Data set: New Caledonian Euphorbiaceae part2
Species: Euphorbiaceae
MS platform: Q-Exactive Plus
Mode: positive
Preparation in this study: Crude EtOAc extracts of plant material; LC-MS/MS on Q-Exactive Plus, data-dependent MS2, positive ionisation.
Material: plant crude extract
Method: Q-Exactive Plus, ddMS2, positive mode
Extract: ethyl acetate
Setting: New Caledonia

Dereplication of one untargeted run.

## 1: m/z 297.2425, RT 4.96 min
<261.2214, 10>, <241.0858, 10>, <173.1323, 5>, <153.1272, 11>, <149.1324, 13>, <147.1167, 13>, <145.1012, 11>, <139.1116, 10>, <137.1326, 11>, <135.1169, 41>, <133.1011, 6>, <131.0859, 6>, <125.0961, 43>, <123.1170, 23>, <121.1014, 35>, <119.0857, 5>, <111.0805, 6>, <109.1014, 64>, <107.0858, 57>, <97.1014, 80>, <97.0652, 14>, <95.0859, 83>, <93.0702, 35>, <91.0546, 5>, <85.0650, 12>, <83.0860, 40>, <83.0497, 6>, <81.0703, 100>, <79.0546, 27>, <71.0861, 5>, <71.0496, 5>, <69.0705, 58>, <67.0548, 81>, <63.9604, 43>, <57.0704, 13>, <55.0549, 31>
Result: Lipid FA 18:2;O (C18H32O3, [M+H]+), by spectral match. (fatty acid).
Annotated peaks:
  261.2214: C18H29O+ (loss of 2 H2O)
  153.1272: C10H17O+
  149.1324: C11H17+
  147.1167: C11H15+
  145.1012: C11H13+
  139.1116: C9H15O+
  137.1326: C10H17+
  135.1169: C10H15+
  133.1011: C10H13+
  131.0859: C10H11+
  125.0961: C8H13O+
  123.1170: C9H15+
  121.1014: C9H13+
  119.0857: C9H11+
  111.0805: C7H11O+
  109.1014: C8H13+
  107.0858: C8H11+
  97.1014: C7H13+
  97.0652: C6H9O+
  95.0859: C7H11+
  93.0702: C7H9+
  91.0546: C7H7+
  85.0650: C5H9O+
  83.0860: C6H11+
  83.0497: C5H7O+
  81.0703: C6H9+
  79.0546: C6H7+
  71.0861: C5H11+
  71.0496: C4H7O+
  69.0705: C5H9+
  67.0548: C5H7+
  57.0704: C4H9+
  55.0549: C4H7+

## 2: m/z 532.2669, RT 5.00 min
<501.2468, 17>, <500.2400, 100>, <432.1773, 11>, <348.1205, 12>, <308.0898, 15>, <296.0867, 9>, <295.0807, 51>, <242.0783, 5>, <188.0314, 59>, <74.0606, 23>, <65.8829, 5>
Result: Unknown.

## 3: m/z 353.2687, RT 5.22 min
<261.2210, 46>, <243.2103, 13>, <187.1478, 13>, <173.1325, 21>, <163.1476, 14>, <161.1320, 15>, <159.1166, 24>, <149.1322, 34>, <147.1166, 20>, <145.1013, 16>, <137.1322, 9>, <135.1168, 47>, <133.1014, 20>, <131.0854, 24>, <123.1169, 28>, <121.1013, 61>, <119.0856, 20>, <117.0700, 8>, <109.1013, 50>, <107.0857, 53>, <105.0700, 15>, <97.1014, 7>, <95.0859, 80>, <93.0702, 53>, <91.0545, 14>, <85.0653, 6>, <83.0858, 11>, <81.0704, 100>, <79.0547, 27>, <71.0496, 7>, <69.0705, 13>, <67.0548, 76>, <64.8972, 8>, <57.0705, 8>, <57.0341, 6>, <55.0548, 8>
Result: [M+H]+ of MG 18:3, C21H36O4; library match, given at the level the spectrum supports. (monoacylglycerol).
Annotated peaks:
  261.2210: C18H29O+ (loss of C3H8O3)
  243.2103: C18H27+
  187.1478: C14H19+
  173.1325: C13H17+
  163.1476: C12H19+
  161.1320: C12H17+
  159.1166: C12H15+
  149.1322: C11H17+
  147.1166: C11H15+
  145.1013: C11H13+
  137.1322: C10H17+
  135.1168: C10H15+
  133.1014: C10H13+
  131.0854: C10H11+
  123.1169: C9H15+
  121.1013: C9H13+
  119.0856: C9H11+
  117.0700: C9H9+
  109.1013: C8H13+
  107.0857: C8H11+
  105.0700: C8H9+
  97.1014: C7H13+
  95.0859: C7H11+
  93.0702: C7H9+
  91.0545: C7H7+
  85.0653: C5H9O+
  83.0858: C6H11+
  81.0704: C6H9+
  79.0547: C6H7+
  71.0496: C4H7O+
  69.0705: C5H9+
  67.0548: C5H7+
  57.0705: C4H9+
  57.0341: C3H5O+
  55.0548: C4H7+

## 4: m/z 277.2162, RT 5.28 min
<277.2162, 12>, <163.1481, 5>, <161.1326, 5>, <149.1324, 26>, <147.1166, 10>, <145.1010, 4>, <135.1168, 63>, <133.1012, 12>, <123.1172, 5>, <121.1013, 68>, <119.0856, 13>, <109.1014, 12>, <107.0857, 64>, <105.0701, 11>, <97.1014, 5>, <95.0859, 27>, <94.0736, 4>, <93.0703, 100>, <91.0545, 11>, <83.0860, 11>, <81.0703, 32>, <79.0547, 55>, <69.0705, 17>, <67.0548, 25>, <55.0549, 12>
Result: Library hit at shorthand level: FA 18:3;O | C18H30O3 | [M+H-H2O]+. (fatty acid).
Annotated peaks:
  277.2162: C18H29O2+ precursor
  163.1481: C12H19+
  161.1326: C12H17+
  149.1324: C11H17+
  147.1166: C11H15+
  145.1010: C11H13+
  135.1168: C10H15+
  133.1012: C10H13+
  123.1172: C9H15+
  121.1013: C9H13+
  119.0856: C9H11+
  109.1014: C8H13+
  107.0857: C8H11+
  105.0701: C8H9+
  97.1014: C7H13+
  95.0859: C7H11+
  93.0703: C7H9+
  91.0545: C7H7+
  83.0860: C6H11+
  81.0703: C6H9+
  79.0547: C6H7+
  69.0705: C5H9+
  67.0548: C5H7+
  55.0549: C4H7+

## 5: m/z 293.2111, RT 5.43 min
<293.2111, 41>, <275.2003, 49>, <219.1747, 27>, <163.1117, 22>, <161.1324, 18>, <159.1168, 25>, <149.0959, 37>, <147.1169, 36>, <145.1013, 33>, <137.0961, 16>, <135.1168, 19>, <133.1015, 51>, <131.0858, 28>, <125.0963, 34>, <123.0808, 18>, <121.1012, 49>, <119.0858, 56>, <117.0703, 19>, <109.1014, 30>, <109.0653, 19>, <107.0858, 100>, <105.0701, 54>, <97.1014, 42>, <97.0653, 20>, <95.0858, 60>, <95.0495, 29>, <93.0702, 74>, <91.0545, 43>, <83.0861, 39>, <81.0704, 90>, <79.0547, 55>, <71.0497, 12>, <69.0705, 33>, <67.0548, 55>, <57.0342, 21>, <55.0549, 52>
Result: C18H30O4, seen as [M+H-H2O]+: FA 18:3;O2.
Annotated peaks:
  293.2111: C18H29O3+ precursor
  275.2003: C18H27O2+ (loss of H2O)
  163.1117: C11H15O+
  159.1168: C12H15+
  149.0959: C10H13O+
  147.1169: C11H15+
  145.1013: C11H13+
  137.0961: C9H13O+
  135.1168: C10H15+
  133.1015: C10H13+
  131.0858: C10H11+
  125.0963: C8H13O+
  123.0808: C8H11O+
  121.1012: C9H13+
  119.0858: C9H11+
  117.0703: C9H9+
  109.1014: C8H13+
  109.0653: C7H9O+
  107.0858: C8H11+
  105.0701: C8H9+
  97.1014: C7H13+
  97.0653: C6H9O+
  95.0858: C7H11+
  95.0495: C6H7O+
  93.0702: C7H9+
  91.0545: C7H7+
  83.0861: C6H11+
  81.0704: C6H9+
  79.0547: C6H7+
  71.0497: C4H7O+
  69.0705: C5H9+
  67.0548: C5H7+
  57.0342: C3H5O+
  55.0549: C4H7+
